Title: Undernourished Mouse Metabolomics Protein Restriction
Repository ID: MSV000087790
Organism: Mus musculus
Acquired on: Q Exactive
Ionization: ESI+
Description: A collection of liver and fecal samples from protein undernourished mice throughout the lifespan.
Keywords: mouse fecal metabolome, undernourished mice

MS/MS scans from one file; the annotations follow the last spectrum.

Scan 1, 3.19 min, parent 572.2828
{{110.071, 100} [C5H8N3+], {70.065, 34} [C4H8N+], {572.280, 29} [C27H38N7O7+ precursor], {294.157, 27}, {276.146, 19}, {83.060, 8} [C4H7N2+], {129.102, 7} [C6H13N2O+], {279.134, 7}, {72.081, 5} [C4H10N+], {406.692, 4}, {93.045, 4}, {241.258, 4}, {451.277, 4}, {246.233, 3}, {95.060, 3}, {173.938, 3}, {63.039, 3}}
Scan 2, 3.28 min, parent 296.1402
{{164.095, 100} [C9H12N2O+•], {296.139, 28} [C17H18N3O2+ precursor], {86.097, 12} [C5H12N+], {120.082, 7}, {84.045, 5} [C4H6NO+], {121.086, 4}, {278.125, 3}, {167.092, 2}, {166.088, 2}, {70.066, 2}, {232.119, 2}, {87.101, 2}, {57.034, 2}, {85.029, 1}, {182.084, 1}, {85.049, 1}}
Scan 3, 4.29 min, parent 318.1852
{{159.094, 100} [C7H15N2S+ loss of C7H13NO3], {301.159, 63} [C14H25N2O3S+ loss of NH3], {132.083, 52} [C6H14NS+ loss of C8H14N2O3], {144.083, 39} [C7H14NS+ loss of C7H14N2O3], {130.067, 21} [C6H12NS+ loss of C8H16N2O3], {170.063, 17} [C8H12NOS+ loss of C6H16N2O2], {318.187, 11} [C14H28N3O3S+ precursor], {86.098, 8} [C5H12N+], {142.067, 7} [C7H12NS+ loss of C7H16N2O3], {74.025, 5} [C2H4NO2+], {160.078, 5} [C7H14NOS+ loss of C7H14N2O2], {130.089, 4}, {273.163, 3}, {101.061, 3}, {97.066, 3}, {117.059, 3}, {118.067, 3}, {255.152, 2}, {137.098, 2}, {169.088, 2}, {91.055, 2}, {225.117, 2}, {117.072, 2}, {139.078, 2}, {228.008, 2}, {123.119, 2}, {115.055, 2}, {123.082, 2}, {107.974, 2}, {113.110, 2}}
Scan 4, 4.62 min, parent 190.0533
{{162.058, 100} [C6H12NO2S+ loss of CO], {190.053, 54} [C7H12NO3S+ precursor], {144.047, 15} [C6H10NOS+ loss of CH2O2], {116.051, 11}}
Scan 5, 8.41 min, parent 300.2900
{{62.060, 100} [C2H8NO+], {300.289, 24} [C18H38NO2+ precursor], {57.070, 18} [C4H9+], {283.263, 7} [C18H35O2+ loss of NH3], {67.055, 6} [C5H7+], {256.195, 5}, {188.029, 5}, {53.948, 4}, {78.904, 4}, {55.034, 3}}
Scan 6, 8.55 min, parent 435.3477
{{153.055, 100} [C8H9O3+], {417.337, 59} [C27H45O3+ loss of H2O], {125.060, 20} [C7H9O2+], {100.870, 4}, {118.032, 4}, {99.044, 3}, {78.044, 3}, {59.965, 3}, {51.906, 2}}

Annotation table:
1 (572.2828): C27H38N7O7+; most likely C27H37N7O7 as [M+H]+. No structure assigned. Likely class: Polypeptides.
Chance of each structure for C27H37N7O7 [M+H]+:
22% CC(C)C(NC(=O)CN)C(=O)NC(Cc1cnc[nH]1)C(=O)N1CCCC1C(=O)NC(Cc1ccc(O)cc1)C(=O)O (in silico)
78% other
2 (296.1402): Best formula C17H17N3O2 as [M+H]+; not identified further.
3 (318.1852): Formula C14H27N3O3S ([M+H]+), rings plus double bonds: 3. No structure assigned.
4 (190.0533): C7H12NO3S+; most likely C7H11NO3S as [M+H]+. No structure assigned. Likely class: Carboxylic acids and derivatives.
Chance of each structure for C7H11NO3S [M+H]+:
11% CC(NC1CCSC1=O)C(=O)O
10% CC1(C)SCC(C(=O)O)N1C=O
5% 3-[formyl(methyl)amino]thiolane-3-carboxylic acid, CN(C=O)C1(C(=O)O)CCSC1
4% 3-formyl-5,5-dimethyl-1,3-thiazolidine-4-carboxylic acid, CC1(C)SCN(C=O)C1C(=O)O
4% 6,6-dimethyl-5-oxothiomorpholine-3-carboxylic acid, CC1(C)SCC(C(=O)O)NC1=O
66% other
5 (300.2900): N-acylethanolamine; NAE 16:0; C18H37NO2; [M+H]+. Branching and the place of the chain on the backbone are not determined.
6 (435.3477): Composition C27H47O4+; not identified further.
